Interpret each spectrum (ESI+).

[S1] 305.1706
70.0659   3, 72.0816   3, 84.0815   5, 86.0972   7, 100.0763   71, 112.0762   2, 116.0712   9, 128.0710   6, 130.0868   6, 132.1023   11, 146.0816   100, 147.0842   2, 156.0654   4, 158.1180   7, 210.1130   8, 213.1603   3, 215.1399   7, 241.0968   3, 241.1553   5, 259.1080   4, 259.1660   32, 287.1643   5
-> Level 3: related to the [M+H]+ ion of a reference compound, CC(NC(C(=O)O)C(C)O)C(=O)O, with +C6H11NO (+113.0841 Da). (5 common, 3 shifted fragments) That gives C13H24N2O6 ([M+H]+). The link is tentative. Observed at 6.6 min.
Peak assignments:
259.1660 = C12H23N2O4+ loss of CH2O2
241.1553 = C12H21N2O3+ loss of CH2O2 + H2O
215.1399 = C10H19N2O3+ loss of C3H6O3
213.1603 = C11H21N2O2+ loss of C2H4O4
156.0654 = C7H10NO3+ loss of C6H15NO3
146.0816 = C6H12NO3+ loss of C7H13NO3
128.0710 = C6H10NO2+ loss of C7H15NO4
100.0763 = C5H10NO+
84.0815 = C5H10N+

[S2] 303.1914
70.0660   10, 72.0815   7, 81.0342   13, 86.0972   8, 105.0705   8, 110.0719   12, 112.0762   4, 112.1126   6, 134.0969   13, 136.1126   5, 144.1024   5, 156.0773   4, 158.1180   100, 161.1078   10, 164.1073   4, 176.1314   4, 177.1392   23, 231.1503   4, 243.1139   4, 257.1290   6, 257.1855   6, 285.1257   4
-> Ion C14H27N2O5+, likely [M+H]+ of C14H26N2O5; structure open. Class: Carboxylic acids and derivatives. Observed at 6.6 min.
Peak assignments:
231.1503 = C14H19N2O+ loss of H8O4
177.1392 = C11H17N2+ loss of C3H10O5
161.1078 = C10H13N2+ loss of C4H14O5
158.1180 = C8H16NO2+ loss of C6H11NO3
144.1024 = C7H14NO2+ loss of C7H13NO3
136.1126 = C9H14N+ loss of C5H13NO5
134.0969 = C9H12N+ loss of C5H15NO5
112.1126 = C7H14N+ loss of C7H13NO5
105.0705 = C8H9+ loss of C6H18N2O5
86.0972 = C5H12N+
81.0342 = C5H5O+
72.0815 = C4H10N+
70.0660 = C4H8N+

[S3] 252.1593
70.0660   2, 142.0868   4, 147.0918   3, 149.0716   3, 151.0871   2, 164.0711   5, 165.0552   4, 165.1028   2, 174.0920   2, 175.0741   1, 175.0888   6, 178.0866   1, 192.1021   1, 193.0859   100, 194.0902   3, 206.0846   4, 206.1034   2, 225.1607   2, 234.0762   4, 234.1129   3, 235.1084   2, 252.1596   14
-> The ion is C14H22NO3+. Observed at 6.6 min.
Peak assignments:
252.1596 = C14H22NO3+ (precursor)
193.0859 = C11H13O3+ loss of C3H9N
165.0552 = C9H9O3+ loss of C5H13N
164.0711 = C9H10NO2+ loss of C5H12O

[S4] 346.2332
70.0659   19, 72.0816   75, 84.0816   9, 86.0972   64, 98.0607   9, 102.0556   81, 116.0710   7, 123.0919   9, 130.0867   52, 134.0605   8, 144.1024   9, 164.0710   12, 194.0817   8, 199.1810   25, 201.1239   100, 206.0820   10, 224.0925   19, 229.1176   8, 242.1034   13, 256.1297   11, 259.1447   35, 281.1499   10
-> Ion C16H32N3O5+, likely [M+H]+ of C16H31N3O5; structure open. Observed at 6.6 min.
Peak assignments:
201.1239 = C9H17N2O3+ loss of C7H15NO2
199.1810 = C11H23N2O+ loss of C5H9NO4
164.0710 = C9H10NO2+ loss of C7H22N2O3
144.1024 = C7H14NO2+
134.0605 = C8H8NO+
130.0867 = C6H12NO2+
123.0919 = C7H11N2+
116.0710 = C5H10NO2+
102.0556 = C4H8NO2+
98.0607 = C5H8NO+
86.0972 = C5H12N+
84.0816 = C5H10N+
72.0816 = C4H10N+
70.0659 = C4H8N+

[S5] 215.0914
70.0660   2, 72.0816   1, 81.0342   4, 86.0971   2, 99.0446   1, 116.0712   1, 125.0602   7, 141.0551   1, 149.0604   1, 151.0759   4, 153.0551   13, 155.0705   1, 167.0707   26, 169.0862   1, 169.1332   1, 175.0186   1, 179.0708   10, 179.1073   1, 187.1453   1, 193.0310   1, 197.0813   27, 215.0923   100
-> Ion C10H15O5+, likely [M+H]+ of C10H14O5; structure open. Observed at 6.6 min.
Peak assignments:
215.0923 = C10H15O5+ (precursor)
197.0813 = C10H13O4+ loss of H2O
179.0708 = C10H11O3+ loss of 2 H2O
169.0862 = C9H13O3+ loss of CH2O2
167.0707 = C9H11O3+ loss of CH4O2
153.0551 = C8H9O3+ loss of C2H6O2
151.0759 = C9H11O2+ loss of CH2O2 + H2O
125.0602 = C7H9O2+ loss of C3H6O3
81.0342 = C5H5O+ loss of C5H10O4

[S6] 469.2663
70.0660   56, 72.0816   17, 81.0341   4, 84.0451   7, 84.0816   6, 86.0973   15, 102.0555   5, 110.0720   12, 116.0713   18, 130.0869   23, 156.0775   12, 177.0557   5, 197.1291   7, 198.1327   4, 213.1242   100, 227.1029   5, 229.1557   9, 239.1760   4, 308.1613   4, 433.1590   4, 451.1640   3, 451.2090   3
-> Ion C22H37N4O7+, likely [M+H]+ of C22H36N4O7; structure open. Observed at 6.7 min.
Peak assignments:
239.1760 = C13H23N2O2+
229.1557 = C11H21N2O3+
227.1029 = C10H15N2O4+
213.1242 = C10H17N2O3+
197.1291 = C10H17N2O2+
177.0557 = C10H9O3+
156.0775 = C6H10N3O2+
130.0869 = C6H12NO2+
116.0713 = C5H10NO2+
110.0720 = C5H8N3+
102.0555 = C4H8NO2+
86.0973 = C5H12N+
84.0816 = C5H10N+
84.0451 = C4H6NO+
72.0816 = C4H10N+
70.0660 = C4H8N+

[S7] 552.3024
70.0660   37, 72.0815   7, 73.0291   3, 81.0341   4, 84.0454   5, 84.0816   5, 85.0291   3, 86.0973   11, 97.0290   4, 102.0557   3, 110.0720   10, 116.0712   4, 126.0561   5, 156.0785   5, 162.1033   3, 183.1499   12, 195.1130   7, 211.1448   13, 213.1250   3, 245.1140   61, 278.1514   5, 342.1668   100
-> Ion C26H42N5O8+, likely [M+H]+ of C26H41N5O8; structure open. Class: Polypeptides. Observed at 6.7 min.
Peak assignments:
342.1668 = C15H24N3O6+
278.1514 = C14H20N3O3+
245.1140 = C10H17N2O5+
211.1448 = C11H19N2O2+
195.1130 = C10H15N2O2+
183.1499 = C10H19N2O+
126.0561 = C6H8NO2+
116.0712 = C5H10NO2+
110.0720 = C5H8N3+
97.0290 = C5H5O2+
86.0973 = C5H12N+
84.0816 = C5H10N+
84.0454 = C4H6NO+
81.0341 = C5H5O+
72.0815 = C4H10N+
70.0660 = C4H8N+

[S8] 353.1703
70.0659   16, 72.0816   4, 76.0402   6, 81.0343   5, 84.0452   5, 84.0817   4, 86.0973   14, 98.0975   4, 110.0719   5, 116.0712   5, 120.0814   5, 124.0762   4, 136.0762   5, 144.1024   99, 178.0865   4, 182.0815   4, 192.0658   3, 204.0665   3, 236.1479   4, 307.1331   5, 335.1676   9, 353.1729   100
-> Ion C17H25N2O6+, likely [M+H]+ of C17H24N2O6; structure open. Observed at 6.7 min.
Peak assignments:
353.1729 = C17H25N2O6+ (precursor)
182.0815 = C9H12NO3+ loss of C8H13NO3
178.0865 = C10H12NO2+ loss of C7H13NO4
144.1024 = C7H14NO2+
136.0762 = C8H10NO+
120.0814 = C8H10N+
116.0712 = C5H10NO2+
98.0975 = C6H12N+
86.0973 = C5H12N+
84.0452 = C4H6NO+
81.0343 = C5H5O+
76.0402 = C2H6NO2+
72.0816 = C4H10N+
70.0659 = C4H8N+

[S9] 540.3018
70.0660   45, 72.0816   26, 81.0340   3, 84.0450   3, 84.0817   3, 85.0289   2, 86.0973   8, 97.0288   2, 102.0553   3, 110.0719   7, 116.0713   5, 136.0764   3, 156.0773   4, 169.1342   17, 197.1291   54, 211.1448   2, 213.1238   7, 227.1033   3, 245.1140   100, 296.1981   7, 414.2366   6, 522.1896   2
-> Ion C25H42N5O8+, likely [M+H]+ of C25H41N5O8; structure open. Observed at 6.7 min.
Peak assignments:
414.2366 = C18H32N5O6+ loss of C7H10O2
296.1981 = C15H26N3O3+
245.1140 = C10H17N2O5+
213.1238 = C10H17N2O3+
197.1291 = C10H17N2O2+
169.1342 = C9H17N2O+
116.0713 = C5H10NO2+
110.0719 = C5H8N3+
86.0973 = C5H12N+
72.0816 = C4H10N+
70.0660 = C4H8N+
Candidates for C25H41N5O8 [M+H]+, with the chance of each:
0.17 CC(C)C(N)C(=O)N1CCCC1C(=O)NC(C(=O)N1CCCC1C(=O)NC(CCC(=O)O)C(=O)O)C(C)C (in silico)
0.83 something else

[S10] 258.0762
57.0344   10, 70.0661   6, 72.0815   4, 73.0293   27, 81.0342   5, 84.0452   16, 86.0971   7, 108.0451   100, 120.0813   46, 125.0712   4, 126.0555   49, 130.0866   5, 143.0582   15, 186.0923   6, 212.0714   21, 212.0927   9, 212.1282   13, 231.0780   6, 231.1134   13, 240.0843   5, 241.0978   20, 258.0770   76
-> Best ion formula, uncertain: C14H12NO4+. Observed at 6.7 min.
Peak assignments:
258.0770 = C14H12NO4+ (precursor)
212.0714 = C13H10NO2+ loss of CH2O2
186.0923 = C12H12NO+ loss of C2O3
126.0555 = C6H8NO2+ loss of C8H4O2
108.0451 = C6H6NO+ loss of C8H6O3
84.0452 = C4H6NO+ loss of C10H6O3
81.0342 = C5H5O+ loss of C9H7NO3
73.0293 = C3H5O2+ loss of C11H7NO2
57.0344 = C3H5O+

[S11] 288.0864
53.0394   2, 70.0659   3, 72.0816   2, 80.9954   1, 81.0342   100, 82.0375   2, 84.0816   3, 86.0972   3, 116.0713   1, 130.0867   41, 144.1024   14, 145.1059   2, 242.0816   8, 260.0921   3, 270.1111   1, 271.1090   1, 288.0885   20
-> Best ion formula, uncertain: C15H14NO5+. Observed at 6.7 min.
Peak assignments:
288.0885 = C15H14NO5+ (precursor)
242.0816 = C14H12NO3+ loss of CH2O2
81.0342 = C5H5O+

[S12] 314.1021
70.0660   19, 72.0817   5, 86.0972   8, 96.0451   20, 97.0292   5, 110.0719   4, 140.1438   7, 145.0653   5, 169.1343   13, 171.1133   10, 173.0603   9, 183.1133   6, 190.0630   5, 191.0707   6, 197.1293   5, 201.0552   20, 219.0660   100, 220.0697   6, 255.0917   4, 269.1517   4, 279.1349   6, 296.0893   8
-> Ion C17H16NO5+, likely [M+H]+ of C17H15NO5; structure open. Observed at 6.7 min.
Peak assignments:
219.0660 = C12H11O4+ loss of C5H5NO
201.0552 = C12H9O3+ loss of C5H7NO2
191.0707 = C11H11O3+ loss of C6H5NO2
173.0603 = C11H9O2+ loss of C6H7NO3
145.0653 = C10H9O+ loss of C7H7NO4
97.0292 = C5H5O2+
96.0451 = C5H6NO+
70.0660 = C4H8N+

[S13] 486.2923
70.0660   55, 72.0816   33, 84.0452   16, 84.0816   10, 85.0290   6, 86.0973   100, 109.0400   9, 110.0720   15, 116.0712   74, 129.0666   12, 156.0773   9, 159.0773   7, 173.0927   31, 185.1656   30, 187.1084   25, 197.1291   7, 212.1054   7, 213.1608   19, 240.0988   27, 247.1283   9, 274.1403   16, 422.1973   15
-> Ion C22H40N5O7+, likely [M+H]+ of C22H39N5O7; structure open. Observed at 6.7 min.
Peak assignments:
274.1403 = C11H20N3O5+
240.0988 = C10H14N3O4+
213.1608 = C11H21N2O2+
197.1291 = C10H17N2O2+
187.1084 = C8H15N2O3+
185.1656 = C10H21N2O+
173.0927 = C7H13N2O3+
159.0773 = C6H11N2O3+
156.0773 = C6H10N3O2+
129.0666 = C5H9N2O2+
116.0712 = C5H10NO2+
110.0720 = C5H8N3+
109.0400 = C5H5N2O+
86.0973 = C5H12N+
85.0290 = C4H5O2+
84.0816 = C5H10N+
84.0452 = C4H6NO+
72.0816 = C4H10N+
70.0660 = C4H8N+

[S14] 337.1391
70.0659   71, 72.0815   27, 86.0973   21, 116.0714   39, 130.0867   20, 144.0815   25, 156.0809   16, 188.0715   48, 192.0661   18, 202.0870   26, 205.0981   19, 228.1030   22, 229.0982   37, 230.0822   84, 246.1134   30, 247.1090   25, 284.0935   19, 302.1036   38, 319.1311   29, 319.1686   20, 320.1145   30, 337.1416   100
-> Ion C16H21N2O6+, likely [M+H]+ of C16H20N2O6; structure open. Observed at 6.7 min.
Peak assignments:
337.1416 = C16H21N2O6+ (precursor)
320.1145 = C16H18NO6+ loss of NH3
319.1311 = C16H19N2O5+ loss of H2O
302.1036 = C16H16NO5+ loss of H2O + NH3
284.0935 = C16H14NO4+ loss of 2 H2O + NH3
247.1090 = C13H15N2O3+ loss of C3H6O3
246.1134 = C14H16NO3+ loss of C2H5NO3
230.0822 = C13H12NO3+ loss of C3H9NO3
229.0982 = C13H13N2O2+ loss of C3H8O4
228.1030 = C14H14NO2+ loss of C2H7NO4
205.0981 = C11H13N2O2+ loss of C5H8O4
202.0870 = C12H12NO2+ loss of C4H9NO4
192.0661 = C10H10NO3+ loss of C6H11NO3
188.0715 = C11H10NO2+ loss of C5H11NO4
156.0809 = C11H10N+ loss of C5H11NO6
144.0815 = C10H10N+ loss of C6H11NO6
130.0867 = C6H12NO2+
116.0714 = C5H10NO2+
86.0973 = C5H12N+
72.0815 = C4H10N+
70.0659 = C4H8N+
Candidates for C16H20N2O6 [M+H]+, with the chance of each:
0.10 NC(Cc1cn(C2OC(CO)C(O)C2O)c2ccccc12)C(=O)O (in silico)
0.90 something else

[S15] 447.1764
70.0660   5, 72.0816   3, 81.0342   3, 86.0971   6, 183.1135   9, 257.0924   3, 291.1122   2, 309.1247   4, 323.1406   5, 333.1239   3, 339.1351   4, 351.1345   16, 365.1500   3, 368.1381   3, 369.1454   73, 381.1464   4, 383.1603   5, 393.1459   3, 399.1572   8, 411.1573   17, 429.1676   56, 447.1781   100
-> Ion C22H27N2O8+, likely [M+H]+ of C22H26N2O8; structure open. Observed at 6.7 min.
Peak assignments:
447.1781 = C22H27N2O8+ (precursor)
429.1676 = C22H25N2O7+ loss of H2O
411.1573 = C22H23N2O6+ loss of 2 H2O
399.1572 = C21H23N2O6+ loss of CH4O2
393.1459 = C22H21N2O5+ loss of 3 H2O
381.1464 = C21H21N2O5+ loss of CH6O3
369.1454 = C20H21N2O5+ loss of C2H6O3
351.1345 = C20H19N2O4+ loss of C2H8O4
339.1351 = C19H19N2O4+ loss of C3H8O4
333.1239 = C20H17N2O3+ loss of C2H10O5
323.1406 = C19H19N2O3+ loss of C3H8O5
309.1247 = C18H17N2O3+ loss of C4H10O5
183.1135 = C9H15N2O2+
86.0971 = C5H12N+
70.0660 = C4H8N+

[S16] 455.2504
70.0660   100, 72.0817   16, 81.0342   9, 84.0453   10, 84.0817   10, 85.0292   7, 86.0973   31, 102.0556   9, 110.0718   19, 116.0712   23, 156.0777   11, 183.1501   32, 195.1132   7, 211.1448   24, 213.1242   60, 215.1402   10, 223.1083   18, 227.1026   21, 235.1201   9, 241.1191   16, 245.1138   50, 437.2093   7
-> Ion C21H35N4O7+, likely [M+H]+ of C21H34N4O7; structure open. Observed at 6.7 min.
Peak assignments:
245.1138 = C10H17N2O5+
241.1191 = C11H17N2O4+
235.1201 = C11H15N4O2+
223.1083 = C11H15N2O3+
215.1402 = C10H19N2O3+
213.1242 = C10H17N2O3+
211.1448 = C11H19N2O2+
195.1132 = C10H15N2O2+
183.1501 = C10H19N2O+
156.0777 = C6H10N3O2+
116.0712 = C5H10NO2+
110.0718 = C5H8N3+
102.0556 = C4H8NO2+
86.0973 = C5H12N+
85.0292 = C4H5O2+
84.0817 = C5H10N+
84.0453 = C4H6NO+
81.0342 = C5H5O+
72.0817 = C4H10N+
70.0660 = C4H8N+

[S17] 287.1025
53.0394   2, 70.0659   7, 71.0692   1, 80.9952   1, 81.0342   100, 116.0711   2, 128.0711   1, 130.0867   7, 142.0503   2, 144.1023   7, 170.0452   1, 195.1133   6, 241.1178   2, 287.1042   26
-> Best ion formula, uncertain: C15H15N2O4+. Observed at 6.7 min.
Peak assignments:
287.1042 = C15H15N2O4+ (precursor)
81.0342 = C5H5O+
70.0659 = C4H8N+

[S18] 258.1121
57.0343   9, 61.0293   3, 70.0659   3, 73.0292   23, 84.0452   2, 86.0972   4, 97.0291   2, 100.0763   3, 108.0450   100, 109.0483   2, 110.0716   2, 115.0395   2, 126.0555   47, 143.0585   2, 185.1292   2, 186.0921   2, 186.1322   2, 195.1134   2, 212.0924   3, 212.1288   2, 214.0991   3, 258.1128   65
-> The ion is C15H16NO3+. Observed at 6.7 min.
Peak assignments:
258.1128 = C15H16NO3+ (precursor)
126.0555 = C6H8NO2+ loss of C9H8O
108.0450 = C6H6NO+ loss of C9H10O2
73.0292 = C3H5O2+ loss of C12H11NO
57.0343 = C3H5O+

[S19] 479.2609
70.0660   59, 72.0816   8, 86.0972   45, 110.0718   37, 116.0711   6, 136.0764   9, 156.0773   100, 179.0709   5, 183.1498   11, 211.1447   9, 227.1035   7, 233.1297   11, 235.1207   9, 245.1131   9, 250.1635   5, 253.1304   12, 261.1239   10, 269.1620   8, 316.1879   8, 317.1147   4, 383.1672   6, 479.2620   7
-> Ion C22H35N6O6+, likely [M+H]+ of C22H34N6O6; structure open. Class: Polypeptides. Observed at 6.7 min.
Peak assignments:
479.2620 = C22H35N6O6+ (precursor)
317.1147 = C16H17N2O5+ loss of C6H18N4O
316.1879 = C14H26N3O5+ loss of C8H9N3O
269.1620 = C12H21N4O3+
261.1239 = C14H17N2O3+
253.1304 = C11H17N4O3+
235.1207 = C11H15N4O2+
233.1297 = C13H17N2O2+
227.1035 = C10H15N2O4+
211.1447 = C11H19N2O2+
183.1498 = C10H19N2O+
179.0709 = C10H11O3+
156.0773 = C6H10N3O2+
136.0764 = C8H10NO+
116.0711 = C5H10NO2+
110.0718 = C5H8N3+
86.0972 = C5H12N+
72.0816 = C4H10N+
70.0660 = C4H8N+

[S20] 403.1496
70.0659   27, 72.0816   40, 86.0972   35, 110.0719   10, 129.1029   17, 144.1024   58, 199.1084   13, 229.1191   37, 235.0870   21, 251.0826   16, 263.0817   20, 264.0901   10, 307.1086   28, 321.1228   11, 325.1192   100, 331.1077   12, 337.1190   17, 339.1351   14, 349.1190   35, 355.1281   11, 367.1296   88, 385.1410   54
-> No confident match or formula. Observed at 6.7 min.

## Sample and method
Source given for the study: cereal vinegar sediment (food)
MS platform: Q Exactive HF-X
Run details: method: positive mode, HSS T3, Q Exactive HF-X; material: cereal vinegar sediment; extract: 80% methanol
Title: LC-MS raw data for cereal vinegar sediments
Tags: cereal vinegar sediment, LC-MS
